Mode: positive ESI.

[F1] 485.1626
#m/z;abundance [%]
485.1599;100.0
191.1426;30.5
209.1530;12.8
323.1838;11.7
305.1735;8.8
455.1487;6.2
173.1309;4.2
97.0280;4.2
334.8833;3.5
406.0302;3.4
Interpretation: Likely formula C20H30O12 ([M+Na]+, ion C20H30NaO12+). Another ion of the same compound would help confirm this. Estimated probability 0.93. RT 3.5 min.
Assigned peaks: 485.1599 C20H30NaO12+ precursor; 209.1530 C13H21O2+; 191.1426 C13H19O+; 97.0280 C5H5O2+

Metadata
Species: Silphium terebinthinaceum
Acquired on: Orbitrap Fusion
Study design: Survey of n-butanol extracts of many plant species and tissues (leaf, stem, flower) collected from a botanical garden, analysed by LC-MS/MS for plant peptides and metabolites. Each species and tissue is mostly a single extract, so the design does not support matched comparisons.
Material: leaf
Setting: botanical garden, adult live plants
Data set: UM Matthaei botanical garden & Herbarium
